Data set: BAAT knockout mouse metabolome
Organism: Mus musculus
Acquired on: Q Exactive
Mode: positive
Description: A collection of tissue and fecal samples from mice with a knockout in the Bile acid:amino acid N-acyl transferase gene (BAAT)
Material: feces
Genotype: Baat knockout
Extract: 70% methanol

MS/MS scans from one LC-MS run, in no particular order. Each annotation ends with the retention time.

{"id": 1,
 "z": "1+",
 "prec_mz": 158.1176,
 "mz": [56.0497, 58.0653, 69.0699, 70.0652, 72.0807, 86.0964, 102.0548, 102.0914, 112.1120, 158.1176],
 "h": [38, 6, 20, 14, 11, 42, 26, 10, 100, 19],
 "annotation": ["C3H6N+ loss of C5H10O2", "C3H8N+ loss of C5H8O2", "C5H9+ loss of C3H7NO2", "C4H8N+ loss of C4H8O2", "C4H10N+ loss of C4H6O2", "C5H12N+ loss of C3H4O2", "C4H8NO2+ loss of C4H8", "C5H12NO+ loss of C3H4O", "C7H14N+ loss of CH2O2", "precursor"]}
Result: C8H16NO2+; most likely C8H15NO2 as [M+H]+. No structure assigned. Retention time: 490 s.
Candidates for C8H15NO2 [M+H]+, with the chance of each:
  2-(ethenylamino)-4-methylpentanoic acid, C=CNC(CC(C)C)C(=O)O 0.13
  2-methyl-4-(2-methylpropyl)-1,3-oxazolidin-5-one, CC(C)CC1NC(C)OC1=O 0.04
  not listed 0.83

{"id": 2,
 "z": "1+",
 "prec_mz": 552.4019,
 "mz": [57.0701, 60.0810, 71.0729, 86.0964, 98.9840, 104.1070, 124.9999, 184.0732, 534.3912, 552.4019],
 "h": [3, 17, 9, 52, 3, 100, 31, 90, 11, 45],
 "annotation": ["", "C3H10N+", "", "C5H12N+", "", "C5H14NO+", "C2H6O4P+", "C5H15NO4P+", "C28H57NO6P+ loss of H2O", "precursor"]}
Result: Lipid: LPC 20:0 (C28H58NO7P, [M+H]+). Branching and the place of the chain on the backbone are not determined. Retention time: 527 s.

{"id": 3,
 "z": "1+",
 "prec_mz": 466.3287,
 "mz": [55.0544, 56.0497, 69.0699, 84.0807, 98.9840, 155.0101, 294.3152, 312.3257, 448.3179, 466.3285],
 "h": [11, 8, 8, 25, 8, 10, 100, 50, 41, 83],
 "annotation": ["C4H7+", "C3H6N+", "C5H9+", "C5H10N+", "H4O4P+", "C3H8O5P+", "C20H40N+ loss of C3H9O6P", "C20H42NO+ loss of C3H7O5P", "C23H47NO5P+ loss of H2O", "precursor"]}
Result: C23H49NO6P+; most likely C23H48NO6P as [M+H]+. No structure assigned. Class: Glycerophospholipids. Retention time: 501 s.

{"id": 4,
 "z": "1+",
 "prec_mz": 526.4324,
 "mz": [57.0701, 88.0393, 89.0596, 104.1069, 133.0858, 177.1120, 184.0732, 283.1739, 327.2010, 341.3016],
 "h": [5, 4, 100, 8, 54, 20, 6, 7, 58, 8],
 "annotation": ["C4H9+", "", "", "", "", "", "", "C12H27O7+", "C14H31O8+ loss of C13H29N", ""]}
Result: C27H60NO8+; most likely C27H56O8 as [M+NH4]+. No structure assigned. Class: Organooxygen compounds. Retention time: 509 s.
Candidates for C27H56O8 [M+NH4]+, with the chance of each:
  CCCCCCCCCCCCCOCCOCCOCCOCCOCCOCCOCCO 0.19
  CCCCCCCCCCCC(C)OCCOCCOCCOCCOCCOCCOCCO (in silico) 0.10
  not listed 0.71

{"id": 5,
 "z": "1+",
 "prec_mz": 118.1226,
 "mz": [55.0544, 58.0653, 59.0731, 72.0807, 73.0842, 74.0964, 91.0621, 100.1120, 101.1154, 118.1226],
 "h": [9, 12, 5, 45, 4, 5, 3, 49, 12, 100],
 "annotation": ["C4H7+ loss of C2H9NO", "C3H8N+ loss of C3H8O", "", "C4H10N+ loss of C2H6O", "", "C4H12N+ loss of C2H4O", "", "C6H14N+ loss of H2O", "", "precursor"]}
Result: C6H16NO+; most likely C6H15NO as [M+H]+. No structure assigned. Retention time: 538 s.
Candidates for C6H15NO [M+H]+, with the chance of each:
  N,N-Diethylethanolamine, CCN(CC)CCO 0.38
  3-(ethylamino)butan-2-ol, CCNC(C)C(C)O 0.07
  not listed 0.55

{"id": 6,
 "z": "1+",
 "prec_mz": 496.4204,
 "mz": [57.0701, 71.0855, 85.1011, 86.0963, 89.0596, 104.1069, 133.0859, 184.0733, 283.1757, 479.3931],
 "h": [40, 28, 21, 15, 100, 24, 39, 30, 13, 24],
 "annotation": ["C4H9+", "C5H11+", "C6H13+", "", "", "", "", "", "C12H27O7+", "C26H55O7+ loss of NH3"]}
Result: The ion is C26H58NO7+. Class: Organooxygen compounds. Retention time: 533 s.

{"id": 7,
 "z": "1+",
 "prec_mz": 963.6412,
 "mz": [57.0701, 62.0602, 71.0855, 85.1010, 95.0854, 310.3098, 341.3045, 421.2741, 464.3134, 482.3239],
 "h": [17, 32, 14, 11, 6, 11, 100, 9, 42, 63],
 "annotation": ["C4H9+", "C2H8NO+", "C5H11+", "C6H13+", "C7H11+", "C20H40NO+", "C21H41O3+", "", "C23H47NO6P+", "C23H49NO7P+"]}
Result: The ion is C46H97N2O14P2+. Class: Glycerophospholipids. Retention time: 494 s.

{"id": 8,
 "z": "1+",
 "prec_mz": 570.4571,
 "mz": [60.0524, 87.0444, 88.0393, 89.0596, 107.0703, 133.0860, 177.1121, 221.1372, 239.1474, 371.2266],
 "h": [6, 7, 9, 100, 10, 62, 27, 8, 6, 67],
 "annotation": ["", "C4H7O2+", "", "C4H9O2+", "C4H11O3+", "C6H13O3+", "C8H17O4+", "C10H21O5+", "", "C16H35O9+ loss of C13H29N"]}
Result: C29H64NO9+; most likely C29H60O9 as [M+NH4]+. No structure assigned. Class: Organooxygen compounds. Retention time: 512 s.
Candidates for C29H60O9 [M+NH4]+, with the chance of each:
  CCCCCCCCCCCC(C)OCCOCCOCCOCCOCCOCCOCCOCCO 0.26
  CCCCCCCCCCCCCOCCOCCOCCOCCOCCOCCOCCOCCO 0.14
  CCCCCCCCCCC(CC)OCCOCCOCCOCCOCCOCCOCCOCCO (in silico) 0.04
  CCCCCCC(CCCCCC)OCCOCCOCCOCCOCCOCCOCCOCCO (in silico) 0.03
  not listed 0.53

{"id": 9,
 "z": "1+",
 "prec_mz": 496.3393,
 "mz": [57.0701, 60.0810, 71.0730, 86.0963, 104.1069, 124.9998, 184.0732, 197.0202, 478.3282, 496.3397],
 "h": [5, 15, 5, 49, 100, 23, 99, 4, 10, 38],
 "annotation": ["C4H9+", "C3H10N+", "", "C5H12N+", "C5H14NO+", "C2H6O4P+", "C5H15NO4P+", "", "C24H49NO6P+ loss of H2O", "precursor"]}
Result: LPC 16:0, C24H50NO7P, [M+H]+; lysophosphatidylcholine by its class-specific fragments. Retention time: 520 s.

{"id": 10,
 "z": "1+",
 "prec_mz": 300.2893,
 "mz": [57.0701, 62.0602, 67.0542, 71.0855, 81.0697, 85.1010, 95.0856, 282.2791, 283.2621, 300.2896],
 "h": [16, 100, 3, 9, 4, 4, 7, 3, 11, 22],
 "annotation": ["C4H9+", "C2H8NO+", "C5H7+", "C5H11+", "C6H9+", "C6H13+", "C7H11+", "C18H36NO+ loss of H2O", "C18H35O2+ loss of NH3", "precursor"]}
Result: [M+H]+, C18H37NO2, CCCCCCCCCCCCCCCC(=O)NCCO, Palmitoylethanolamide [level 2] In shorthand, NAE 16:0. The spectrum does not place double bonds or branches. Retention time: 501 s.

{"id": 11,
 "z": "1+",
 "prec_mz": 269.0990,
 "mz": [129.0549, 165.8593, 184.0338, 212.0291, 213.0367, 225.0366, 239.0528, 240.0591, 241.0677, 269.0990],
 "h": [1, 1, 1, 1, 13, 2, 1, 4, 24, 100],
 "annotation": ["", "", "", "", "C13H9OS+ loss of C4H8", "C14H9OS+ loss of C3H8", "C15H11OS+ loss of C2H6", "", "C15H13OS+ loss of C2H4", "precursor"]}
Result: 2,4-Diethyl-thioxanthen-9-one, CCc1cc(CC)c2sc3ccccc3c(=O)c2c1; C17H16OS, [M+H]+. No standard was run. Class: Benzothiophenes. Retention time: 500 s.
Candidates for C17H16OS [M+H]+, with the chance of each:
  2,4-Diethyl-thioxanthen-9-one, CCc1cc(CC)c2sc3ccccc3c(=O)c2c1 0.95
  not listed 0.05

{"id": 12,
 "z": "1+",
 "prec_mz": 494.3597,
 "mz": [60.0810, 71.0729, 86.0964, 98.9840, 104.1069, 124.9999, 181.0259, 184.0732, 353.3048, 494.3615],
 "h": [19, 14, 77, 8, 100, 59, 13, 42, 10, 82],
 "annotation": ["C3H10N+", "", "C5H12N+", "H4O4P+", "C5H14NO+", "C2H6O4P+", "C5H10O5P+", "C5H15NO4P+", "C22H41O3+ loss of C3H12NO3P", "precursor"]}
Result: Lipid LPC O-17:1 (C25H52NO6P, [M+H]+); chains and positions are not fixed. Retention time: 485 s.

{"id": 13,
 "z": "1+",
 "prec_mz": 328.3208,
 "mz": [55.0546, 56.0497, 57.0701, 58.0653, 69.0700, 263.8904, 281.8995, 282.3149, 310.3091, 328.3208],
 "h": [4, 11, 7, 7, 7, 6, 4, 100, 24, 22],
 "annotation": ["C4H7+", "C3H6N+", "C4H9+", "C3H8N+", "C5H9+", "", "", "C19H40N+ loss of CH2O2", "C20H40NO+ loss of H2O", "precursor"]}
Result: C20H42NO2+; most likely C20H41NO2 as [M+H]+. No structure assigned. Retention time: 485 s.

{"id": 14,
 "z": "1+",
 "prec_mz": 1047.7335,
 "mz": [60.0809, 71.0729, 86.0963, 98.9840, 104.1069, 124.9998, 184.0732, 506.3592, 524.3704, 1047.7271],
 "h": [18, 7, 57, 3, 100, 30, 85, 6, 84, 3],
 "annotation": ["C3H10N+", "", "C5H12N+", "", "C5H14NO+", "C2H6O4P+", "C5H15NO4P+", "C26H53NO6P+", "", "precursor"]}
Result: The ion is C52H109N2O14P2+. Class: Glycerophospholipids. Retention time: 494 s.

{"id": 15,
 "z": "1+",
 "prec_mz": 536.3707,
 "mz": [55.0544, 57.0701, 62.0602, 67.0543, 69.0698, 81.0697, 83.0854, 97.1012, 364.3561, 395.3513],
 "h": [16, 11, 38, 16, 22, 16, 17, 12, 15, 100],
 "annotation": ["C4H7+", "C4H9+", "C2H8NO+", "C5H7+", "C5H9+", "C6H9+", "C6H11+", "C7H13+", "C24H46NO+ loss of C3H9O6P", "C25H47O3+ loss of C2H8NO4P"]}
Result: Lipid: LPE 22:1 (C27H54NO7P, [M+H]+). Retention time: 530 s.

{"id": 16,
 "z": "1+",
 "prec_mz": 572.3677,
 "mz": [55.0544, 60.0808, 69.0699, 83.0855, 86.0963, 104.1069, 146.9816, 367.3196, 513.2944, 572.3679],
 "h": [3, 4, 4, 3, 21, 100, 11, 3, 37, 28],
 "annotation": ["", "C3H10N+", "", "", "C5H12N+", "C5H14NO+", "C2H5NaO4P+", "", "C25H47NaO7P+ loss of C3H9N", "precursor"]}
Result: C28H56NNaO7P+; most likely C28H56NO7P as [M+Na]+. No structure assigned. Class: Glycerophospholipids. Retention time: 499 s.

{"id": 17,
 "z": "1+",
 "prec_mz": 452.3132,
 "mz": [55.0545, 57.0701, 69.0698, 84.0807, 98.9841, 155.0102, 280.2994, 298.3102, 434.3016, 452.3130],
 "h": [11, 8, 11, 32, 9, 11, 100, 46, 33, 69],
 "annotation": ["C4H7+", "C4H9+", "C5H9+", "C5H10N+", "H4O4P+", "C3H8O5P+", "C19H38N+ loss of C3H9O6P", "C19H40NO+ loss of C3H7O5P", "C22H45NO5P+ loss of H2O", "precursor"]}
Result: Lipid LPE O-17:1 (C22H46NO6P, [M+H]+); chains and positions are not fixed. Retention time: 485 s.

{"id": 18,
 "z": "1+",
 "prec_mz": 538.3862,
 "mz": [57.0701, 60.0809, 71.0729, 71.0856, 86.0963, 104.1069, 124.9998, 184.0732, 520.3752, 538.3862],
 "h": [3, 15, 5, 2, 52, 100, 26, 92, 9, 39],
 "annotation": ["", "C3H10N+", "", "", "C5H12N+", "C5H14NO+", "C2H6O4P+", "C5H15NO4P+", "C27H55NO6P+ loss of H2O", "precursor"]}
Result: [M+H]+ of LPC 19:0, C27H56NO7P (rule-based lipid annotation). Retention time: 510 s.

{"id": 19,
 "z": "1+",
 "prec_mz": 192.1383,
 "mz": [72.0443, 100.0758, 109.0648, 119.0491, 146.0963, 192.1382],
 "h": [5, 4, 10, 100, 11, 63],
 "annotation": ["C3H6NO+ loss of C9H12", "C5H10NO+ from *C(=O)N(CC)CC", "C7H9O+ loss of C5H9N", "C8H7O+ from *C(=O)c1cccc(C)c1", "C10H12N+ loss of C2H6O", "precursor"]}
Result: DEET, CCN(CC)C(=O)c1cccc(C)c1; C12H17NO, [M+H]+. No standard was run. Class: Benzene and substituted derivatives. Retention time: 523 s.
Candidates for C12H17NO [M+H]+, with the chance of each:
  DEET, CCN(CC)C(=O)c1cccc(C)c1 0.95
  not listed 0.05

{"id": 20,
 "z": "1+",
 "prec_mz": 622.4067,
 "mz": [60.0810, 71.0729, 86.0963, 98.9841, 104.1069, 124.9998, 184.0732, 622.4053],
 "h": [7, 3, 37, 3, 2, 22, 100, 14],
 "annotation": ["C3H10N+", "", "C5H12N+", "", "", "C2H6O4P+", "C5H15NO4P+", "precursor"]}
Result: C31H61NO9P+; most likely C31H61NO9P as [M]+. No structure assigned. Class: Glycerophospholipids. Retention time: 509 s.

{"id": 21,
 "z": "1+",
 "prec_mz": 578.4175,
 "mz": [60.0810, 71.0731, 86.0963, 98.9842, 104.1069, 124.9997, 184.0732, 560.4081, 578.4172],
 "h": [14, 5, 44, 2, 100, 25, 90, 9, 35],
 "annotation": ["C3H10N+", "", "C5H12N+", "", "C5H14NO+", "C2H6O4P+", "C5H15NO4P+", "C30H59NO6P+ loss of H2O", "precursor"]}
Result: LPC 22:1, C30H60NO7P, [M+H]+; lysophosphatidylcholine by its class-specific fragments. Retention time: 529 s.

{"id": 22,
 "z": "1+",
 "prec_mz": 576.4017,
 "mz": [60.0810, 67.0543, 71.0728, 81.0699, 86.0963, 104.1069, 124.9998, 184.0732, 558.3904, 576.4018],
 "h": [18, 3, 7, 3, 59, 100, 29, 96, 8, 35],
 "annotation": ["C3H10N+", "", "", "", "C5H12N+", "C5H14NO+", "C2H6O4P+", "C5H15NO4P+", "C30H57NO6P+ loss of H2O", "precursor"]}
Result: Fragments are those of a lysophosphatidylcholine. Mass fits LPC 22:2, C30H58NO7P, as [M+H]+. Retention time: 506 s.

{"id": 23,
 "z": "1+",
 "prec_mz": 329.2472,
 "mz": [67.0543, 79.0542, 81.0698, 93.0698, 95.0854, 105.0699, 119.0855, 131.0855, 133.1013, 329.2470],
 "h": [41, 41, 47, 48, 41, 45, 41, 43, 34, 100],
 "annotation": ["C5H7+", "C6H7+", "C6H9+", "C7H9+", "C7H11+", "C8H9+", "C9H11+", "C10H11+ loss of C12H22O2", "C10H13+ loss of C12H20O2", "precursor"]}
Result: The ion is C22H33O2+. Class: Fatty Acyls. May be an in-source fragment. Retention time: 510 s.

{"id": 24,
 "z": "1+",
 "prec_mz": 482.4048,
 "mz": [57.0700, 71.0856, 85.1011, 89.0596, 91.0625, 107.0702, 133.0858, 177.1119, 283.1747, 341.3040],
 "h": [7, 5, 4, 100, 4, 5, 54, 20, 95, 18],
 "annotation": ["C4H9+", "C5H11+", "C6H13+", "", "", "C4H11O3+", "", "", "C12H27O7+ loss of C13H29N", ""]}
Result: C25H56NO7+; most likely C25H52O7 as [M+NH4]+. No structure assigned. Retention time: 510 s.
Candidates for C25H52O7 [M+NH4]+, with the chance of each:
  CCCCCCCCCCCCCOCCOCCOCCOCCOCCOCCO 0.28
  CCCCCCCCCCCC(C)OCCOCCOCCOCCOCCOCCO (in silico) 0.06
  not listed 0.66

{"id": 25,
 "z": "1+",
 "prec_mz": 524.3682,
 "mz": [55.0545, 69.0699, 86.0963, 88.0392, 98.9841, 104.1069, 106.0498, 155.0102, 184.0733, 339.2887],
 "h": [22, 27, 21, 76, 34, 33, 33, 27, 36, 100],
 "annotation": ["C4H7+", "C5H9+", "C5H12N+", "C3H6NO2+", "H4O4P+", "C5H14NO+", "C3H8NO3+", "C3H8O5P+", "C5H15NO4P+", "C21H39O3+ loss of C5H16NO4P"]}
Result: Fragments are those of a lysophosphatidylcholine. Mass fits LPC 18:0, C26H54NO7P, as [M+H]+. Retention time: 516 s.

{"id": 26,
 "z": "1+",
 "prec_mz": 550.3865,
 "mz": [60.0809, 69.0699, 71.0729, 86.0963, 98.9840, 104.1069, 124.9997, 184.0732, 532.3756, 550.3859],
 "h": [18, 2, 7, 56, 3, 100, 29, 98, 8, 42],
 "annotation": ["C3H10N+", "", "", "C5H12N+", "", "C5H14NO+", "C2H6O4P+", "C5H15NO4P+", "C28H55NO6P+ loss of H2O", "precursor"]}
Result: Level 3: LPC 20:1 | C28H56NO7P | [M+H]+. Retention time: 497 s.

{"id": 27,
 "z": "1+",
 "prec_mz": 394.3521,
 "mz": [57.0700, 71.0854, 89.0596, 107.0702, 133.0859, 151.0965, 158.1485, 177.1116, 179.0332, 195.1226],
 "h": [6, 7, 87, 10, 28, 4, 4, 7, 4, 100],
 "annotation": ["C4H9+", "C5H11+", "", "C4H11O3+", "", "", "", "", "", "C8H19O5+ loss of C13H29N"]}
Result: C21H48NO5+; most likely C21H44O5 as [M+NH4]+. No structure assigned. Class: Organooxygen compounds. Retention time: 510 s.
Candidates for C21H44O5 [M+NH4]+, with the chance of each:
  2-[2-[2-(2-tridecoxyethoxy)ethoxy]ethoxy]ethanol, CCCCCCCCCCCCCOCCOCCOCCOCCO 0.13
  2-[2-[2-(2-tridecan-7-yloxyethoxy)ethoxy]ethoxy]ethanol, CCCCCCC(CCCCCC)OCCOCCOCCOCCO 0.06
  CCCCCCCCCCCC(C)OCCOCCOCCOCCO (in silico) 0.04
  not listed 0.77

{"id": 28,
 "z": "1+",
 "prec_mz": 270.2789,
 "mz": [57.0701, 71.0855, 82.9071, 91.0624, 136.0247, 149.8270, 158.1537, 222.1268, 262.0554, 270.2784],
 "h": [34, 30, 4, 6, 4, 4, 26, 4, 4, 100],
 "annotation": ["C4H9+", "C5H11+ loss of C12H25NO", "", "", "", "", "C9H20NO+ loss of C8H16", "", "", "precursor"]}
Result: C17H36NO+; most likely C17H35NO as [M+H]+. No structure assigned. Retention time: 520 s.
Candidates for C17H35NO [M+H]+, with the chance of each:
  N,N-bis(2-ethylhexyl)formamide, CCCCC(CC)CN(C=O)CC(CC)CCCC 0.28
  N,N-dioctylformamide, CCCCCCCCN(C=O)CCCCCCCC 0.06
  N-octylnonanamide, CCCCCCCCNC(=O)CCCCCCCC 0.04
  not listed 0.62

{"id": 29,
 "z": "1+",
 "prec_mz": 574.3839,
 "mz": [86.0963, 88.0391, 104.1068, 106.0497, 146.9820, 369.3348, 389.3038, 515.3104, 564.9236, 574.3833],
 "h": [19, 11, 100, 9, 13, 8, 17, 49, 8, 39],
 "annotation": ["C5H12N+", "C3H6NO2+", "C5H14NO+", "C3H8NO3+", "C2H5NaO4P+", "C23H45O3+", "C25H41O3+ loss of C3H17NNaO4P", "C25H49NaO7P+ loss of C3H9N", "", "precursor"]}
Result: C28H58NNaO7P+; most likely C28H58NO7P as [M+Na]+. No structure assigned. Class: Glycerophospholipids. Retention time: 528 s.

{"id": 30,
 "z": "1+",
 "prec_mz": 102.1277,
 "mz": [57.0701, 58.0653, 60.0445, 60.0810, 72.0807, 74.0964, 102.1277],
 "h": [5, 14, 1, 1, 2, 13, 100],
 "annotation": ["C4H9+ loss of C2H7N", "C3H8N+ loss of C3H8", "", "C3H10N+ loss of C3H6", "C4H10N+ loss of C2H6", "C4H12N+ loss of C2H4", "precursor"]}
Result: The ion is C6H16N+. Class: Organonitrogen compounds. Retention time: 535 s.

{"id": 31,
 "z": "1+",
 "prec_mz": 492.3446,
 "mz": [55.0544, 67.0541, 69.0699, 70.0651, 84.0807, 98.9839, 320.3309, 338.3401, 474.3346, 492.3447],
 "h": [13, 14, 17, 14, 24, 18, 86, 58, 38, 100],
 "annotation": ["C4H7+", "C5H7+", "C5H9+", "C4H8N+", "C5H10N+", "H4O4P+", "C22H42N+ loss of C3H9O6P", "C22H44NO+ loss of C3H7O5P", "C25H49NO5P+ loss of H2O", "precursor"]}
Result: Lipid LPE O-20:2 (C25H50NO6P, [M+H]+); chains and positions are not fixed. Retention time: 508 s.

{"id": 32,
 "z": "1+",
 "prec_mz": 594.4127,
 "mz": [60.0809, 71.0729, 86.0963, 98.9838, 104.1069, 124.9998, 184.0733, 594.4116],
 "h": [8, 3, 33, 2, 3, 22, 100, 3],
 "annotation": ["C3H10N+", "", "C5H12N+", "", "", "C2H6O4P+", "C5H15NO4P+", "precursor"]}
Result: C30H61NO8P+; most likely C30H60NO8P as [M+H]+. No structure assigned. Class: Glycerophospholipids. Retention time: 524 s.

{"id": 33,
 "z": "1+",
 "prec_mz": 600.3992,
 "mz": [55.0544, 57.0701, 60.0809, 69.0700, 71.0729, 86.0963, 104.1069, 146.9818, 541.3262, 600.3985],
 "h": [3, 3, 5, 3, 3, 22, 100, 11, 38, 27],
 "annotation": ["", "", "C3H10N+", "", "", "C5H12N+", "C5H14NO+", "C2H5NaO4P+", "C27H51NaO7P+ loss of C3H9N", "precursor"]}
Result: Lipid LPC 22:1 (C30H60NO7P, [M+Na]+); chains and positions are not fixed. Retention time: 530 s.

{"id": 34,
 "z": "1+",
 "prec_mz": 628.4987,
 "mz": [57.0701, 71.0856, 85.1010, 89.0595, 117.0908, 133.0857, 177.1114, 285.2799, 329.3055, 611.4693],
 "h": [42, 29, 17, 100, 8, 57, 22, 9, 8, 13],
 "annotation": ["C4H9+", "C5H11+", "C6H13+", "C4H9O2+", "C6H13O2+", "C6H13O3+", "C8H17O4+", "", "C20H41O3+", ""]}
Result: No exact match. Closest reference: Polidocanol, CCCCCCCCCCCCOCCOCCOCCOCCOCCOCCOCCOCCOCCO ([M+NH4]+ 600.4681), shifted by +28.0313 (+C2H4). That gives C32H66O10 ([M+NH4]+). Probably C2H4 more (chain two carbons longer, or two methyls); the site is not known. Treat the relationship as a lead only. Retention time: 532 s.

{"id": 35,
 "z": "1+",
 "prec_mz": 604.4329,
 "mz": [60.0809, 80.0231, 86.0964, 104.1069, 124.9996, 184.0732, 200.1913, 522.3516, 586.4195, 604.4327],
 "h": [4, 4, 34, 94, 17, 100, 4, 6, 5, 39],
 "annotation": ["C3H10N+", "", "C5H12N+", "C5H14NO+", "C2H6O4P+", "C5H15NO4P+", "", "", "", "precursor"]}
Result: LPC 24:2, C32H62NO7P, [M+H]+; lysophosphatidylcholine by its class-specific fragments. Retention time: 536 s.

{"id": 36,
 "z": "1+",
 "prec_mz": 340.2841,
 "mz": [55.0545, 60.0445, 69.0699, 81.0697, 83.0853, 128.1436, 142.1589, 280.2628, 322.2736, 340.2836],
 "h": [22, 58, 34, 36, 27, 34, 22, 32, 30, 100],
 "annotation": ["C4H7+", "C2H6NO+", "C5H9+", "C6H9+", "C6H11+", "C8H18N+", "C9H20N+ loss of C11H18O3", "C18H34NO+ loss of C2H4O2", "C20H36NO2+ loss of H2O", "precursor"]}
Result: The ion is C20H38NO3+. Retention time: 544 s.

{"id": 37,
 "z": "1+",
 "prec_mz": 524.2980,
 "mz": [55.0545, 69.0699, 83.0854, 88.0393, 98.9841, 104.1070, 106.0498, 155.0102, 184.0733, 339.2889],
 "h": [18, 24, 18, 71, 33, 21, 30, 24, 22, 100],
 "annotation": ["C4H7+", "C5H9+", "C6H11+", "C3H6NO2+", "H4O4P+", "C5H14NO+", "C3H8NO3+", "C3H8O5P+", "C5H15NO4P+", "C21H39O3+ loss of C3H8NO6P"]}
Result: Lipid LPS 18:1 (C24H46NO9P, [M+H]+); chains and positions are not fixed. Retention time: 522 s.
